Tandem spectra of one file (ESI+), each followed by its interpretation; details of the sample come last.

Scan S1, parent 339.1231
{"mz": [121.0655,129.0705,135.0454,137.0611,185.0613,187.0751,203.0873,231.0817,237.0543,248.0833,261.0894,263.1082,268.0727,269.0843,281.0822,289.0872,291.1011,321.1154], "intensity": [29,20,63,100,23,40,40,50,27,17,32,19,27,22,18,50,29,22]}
Composition C20H19O5+; not identified further. Estimated probability 1.00. Observed at 5.5 min.
Annotated peaks: 321.1154 = C20H17O4+; 289.0872 = C19H13O3+; 281.0822 = C17H13O4+; 269.0843 = C16H13O4+; 263.1082 = C18H15O2+; 248.0833 = C17H12O2+•; 231.0817 = C17H11O+; 203.0873 = C16H11+; 185.0613 = C12H9O2+; 137.0611 = C8H9O2+; 135.0454 = C8H7O2+; 129.0705 = C10H9+; 121.0655 = C8H9O+

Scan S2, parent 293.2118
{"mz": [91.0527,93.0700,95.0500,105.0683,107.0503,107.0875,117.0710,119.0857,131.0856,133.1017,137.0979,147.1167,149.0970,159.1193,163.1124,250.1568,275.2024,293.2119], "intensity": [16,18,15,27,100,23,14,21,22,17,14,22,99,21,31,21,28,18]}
Composition C18H29O3+; not identified further. Estimated probability 1.00. Observed at 5.9 min.
Structure candidates for C18H28O3 [M+H]+, most likely first: FA 18:4+1O, CCC=CCC1C(=O)C=CC1CCCCCCCC(=O)O (0.19); 10-OPDA, CCC=CCC1C=CC(=O)C1CCCCCCCC(=O)O (0.06); not listed (0.75)
Annotated peaks: 293.2119 = precursor; 275.2024 = C18H27O2+; 250.1568 = C15H22O3+•; 163.1124 = C11H15O+; 149.0970 = C10H13O+; 137.0979 = C9H13O+; 133.1017 = C10H13+; 131.0856 = C10H11+; 119.0857 = C9H11+; 117.0710 = C9H9+; 107.0503 = C7H7O+; 95.0500 = C6H7O+; 93.0700 = C7H9+

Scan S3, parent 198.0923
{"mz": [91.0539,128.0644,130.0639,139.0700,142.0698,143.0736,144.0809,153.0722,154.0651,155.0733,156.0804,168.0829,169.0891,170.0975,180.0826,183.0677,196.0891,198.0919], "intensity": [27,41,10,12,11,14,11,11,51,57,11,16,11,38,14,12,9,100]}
Composition C13H12NO+; not identified further. Estimated probability 0.99. Observed at 5.6 min.
Annotated peaks: 180.0826 = C13H10N+; 170.0975 = C12H12N+; 169.0891 = C12H11N+•; 168.0829 = C12H10N+; 155.0733 = C11H9N+•; 154.0651 = C11H8N+; 144.0809 = C10H10N+; 143.0736 = C10H9N+•; 91.0539 = C7H7+

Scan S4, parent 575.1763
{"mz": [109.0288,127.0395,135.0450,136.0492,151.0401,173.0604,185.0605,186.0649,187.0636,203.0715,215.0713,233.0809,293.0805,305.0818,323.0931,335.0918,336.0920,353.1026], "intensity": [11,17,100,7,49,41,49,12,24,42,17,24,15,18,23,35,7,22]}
Likely formula C28H30O13 ([M+H]+, ion C28H31O13+). Likely class: Lignan glycosides. Estimated probability 0.91. Observed at 5.4 min.
Structure candidates for C28H30O13 [M+H]+, most likely first: CC(=O)OCC1OC(Oc2cc3c(cc2C2OCC4C(c5ccc6c(c5)OCO6)OCC24)OCO3)C(O)C(O)C1O (in silico) (0.19); not listed (0.81)
Annotated peaks: 353.1026 = C20H17O6+; 335.0918 = C20H15O5+; 323.0931 = C19H15O5+; 305.0818 = C19H13O4+; 233.0809 = C13H13O4+; 215.0713 = C13H11O3+; 203.0715 = C12H11O3+; 185.0605 = C12H9O2+; 173.0604 = C11H9O2+; 151.0401 = C8H7O3+; 135.0450 = C8H7O2+; 127.0395 = C6H7O3+; 109.0288 = C6H5O2+

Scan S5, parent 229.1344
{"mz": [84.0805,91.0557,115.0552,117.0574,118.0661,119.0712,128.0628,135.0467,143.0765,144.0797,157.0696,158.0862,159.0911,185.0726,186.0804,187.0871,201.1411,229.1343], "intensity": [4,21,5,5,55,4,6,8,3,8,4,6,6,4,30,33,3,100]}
Likely formula C14H16N2O ([M+H]+, ion C14H17N2O+). Estimated probability 0.94. Observed at 5.8 min.
Structure candidates for C14H16N2O [M+H]+, most likely first: 4-benzylidene-2-(2-methylpropyl)-1H-imidazol-5-one, CC(C)CC1=NC(=Cc2ccccc2)C(=O)N1 (0.19); not listed (0.81)
Annotated peaks: 229.1343 = precursor; 201.1411 = C13H17N2+; 187.0871 = C11H11N2O+; 186.0804 = C11H10N2O+•; 185.0726 = C11H9N2O+; 128.0628 = C10H8+•; 118.0661 = C8H8N+; 115.0552 = C9H7+; 91.0557 = C7H7+; 84.0805 = C5H10N+

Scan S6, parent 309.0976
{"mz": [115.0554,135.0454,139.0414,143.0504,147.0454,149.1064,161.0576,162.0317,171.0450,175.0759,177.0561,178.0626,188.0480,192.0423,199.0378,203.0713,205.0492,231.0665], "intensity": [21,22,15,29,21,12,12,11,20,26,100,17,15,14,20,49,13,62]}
Likely formula C15H16O7 ([M+H]+, ion C15H17O7+). Estimated probability 0.96. Observed at 5.3 min.
Structure candidates for C15H16O7 [M+H]+, most likely first: COc1cc(O)c2c(=O)oc(CC(O)COC(C)=O)cc2c1 (in silico) (0.10); not listed (0.90)
Annotated peaks: 231.0665 = C13H11O4+; 203.0713 = C12H11O3+; 192.0423 = C10H8O4+•; 188.0480 = C11H8O3+•; 178.0626 = C10H10O3+•; 177.0561 = C10H9O3+; 175.0759 = C11H11O2+; 171.0450 = C11H7O2+; 162.0317 = C9H6O3+•; 147.0454 = C9H7O2+; 143.0504 = C10H7O+; 135.0454 = C8H7O2+; 115.0554 = C9H7+

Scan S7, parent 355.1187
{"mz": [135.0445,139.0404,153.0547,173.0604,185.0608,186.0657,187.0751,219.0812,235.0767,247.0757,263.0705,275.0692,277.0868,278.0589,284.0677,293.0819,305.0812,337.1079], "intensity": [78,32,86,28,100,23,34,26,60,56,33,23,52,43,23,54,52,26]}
Composition C20H19O6+; not identified further. Estimated probability 0.99. Observed at 5.3 min.
Annotated peaks: 337.1079 = C20H17O5+; 305.0812 = C19H13O4+; 293.0819 = C18H13O4+; 278.0589 = C17H10O4+•; 277.0868 = C18H13O3+; 263.0705 = C17H11O3+; 247.0757 = C17H11O2+; 235.0767 = C16H11O2+; 219.0812 = C16H11O+; 185.0608 = C12H9O2+; 173.0604 = C11H9O2+; 153.0547 = C8H9O3+; 139.0404 = C7H7O3+; 135.0445 = C8H7O2+

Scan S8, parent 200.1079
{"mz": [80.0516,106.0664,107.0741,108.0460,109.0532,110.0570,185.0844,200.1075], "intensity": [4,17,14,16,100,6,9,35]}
Likely formula C13H13NO ([M+H]+, ion C13H14NO+). Likely class: Benzene and substituted derivatives. Estimated probability 0.99. Observed at 5.6 min.
Annotated peaks: 200.1075 = precursor; 109.0532 = C6H7NO+•; 108.0460 = C6H6NO+; 107.0741 = C7H9N+•; 106.0664 = C7H8N+

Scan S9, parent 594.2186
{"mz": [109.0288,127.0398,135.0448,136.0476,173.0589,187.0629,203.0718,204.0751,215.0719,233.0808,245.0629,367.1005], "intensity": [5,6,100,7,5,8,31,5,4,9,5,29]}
Likely formula C28H32O13 ([M+NH4]+, ion C28H36NO13+). Estimated probability 0.92. Observed at 5.3 min.
Annotated peaks: 245.0629 = C17H9O2+; 215.0719 = C13H11O3+; 203.0718 = C12H11O3+; 135.0448 = C8H7O2+; 127.0398 = C6H7O3+; 109.0288 = C6H5O2+

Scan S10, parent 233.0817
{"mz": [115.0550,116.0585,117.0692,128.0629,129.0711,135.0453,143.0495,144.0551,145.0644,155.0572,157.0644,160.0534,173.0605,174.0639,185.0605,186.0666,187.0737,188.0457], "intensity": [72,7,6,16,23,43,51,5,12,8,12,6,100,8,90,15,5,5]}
Composition C13H13O4+; not identified further. Likely class: Benzodioxoles. Estimated probability 1.00. Observed at 5.3 min.
Annotated peaks: 185.0605 = C12H9O2+; 173.0605 = C11H9O2+; 143.0495 = C10H7O+; 135.0453 = C8H7O2+; 129.0711 = C10H9+; 128.0629 = C10H8+•; 115.0550 = C9H7+

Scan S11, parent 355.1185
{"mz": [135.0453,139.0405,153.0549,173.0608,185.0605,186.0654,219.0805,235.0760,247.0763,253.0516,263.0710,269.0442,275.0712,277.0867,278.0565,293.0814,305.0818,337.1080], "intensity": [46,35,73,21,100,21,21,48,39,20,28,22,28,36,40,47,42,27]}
Composition C20H19O6+; not identified further. Estimated probability 0.99. Observed at 5.7 min.
Annotated peaks: 337.1080 = C20H17O5+; 305.0818 = C19H13O4+; 293.0814 = C18H13O4+; 277.0867 = C18H13O3+; 275.0712 = C18H11O3+; 263.0710 = C17H11O3+; 253.0516 = C15H9O4+; 247.0763 = C17H11O2+; 235.0760 = C16H11O2+; 219.0805 = C16H11O+; 185.0605 = C12H9O2+; 173.0608 = C11H9O2+; 153.0549 = C8H9O3+; 139.0405 = C7H7O3+; 135.0453 = C8H7O2+

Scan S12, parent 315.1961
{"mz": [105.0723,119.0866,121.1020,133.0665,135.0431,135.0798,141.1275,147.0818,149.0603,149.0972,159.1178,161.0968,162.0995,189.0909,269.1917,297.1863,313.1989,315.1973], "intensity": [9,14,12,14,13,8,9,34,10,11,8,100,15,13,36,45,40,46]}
Composition C20H27O3+; not identified further. Estimated probability 1.00. Observed at 5.7 min.
Annotated peaks: 315.1973 = precursor; 297.1863 = C20H25O2+; 269.1917 = C19H25O+; 161.0968 = C11H13O+; 159.1178 = C12H15+; 149.0972 = C10H13O+; 149.0603 = C9H9O2+; 147.0818 = C10H11O+; 141.1275 = C9H17O+; 133.0665 = C9H9O+; 121.1020 = C9H13+; 119.0866 = C9H11+

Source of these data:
Source given for the study: food metagenome
Acquired on: maXis
Extract: ethanol-water (9:1)
Method: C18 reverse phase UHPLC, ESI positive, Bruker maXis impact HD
Food category: food_source_plant
Setting: liquid
Material: Sesame_oil
Project: GFOP - Food - Beverage - Data set 1
MassIVE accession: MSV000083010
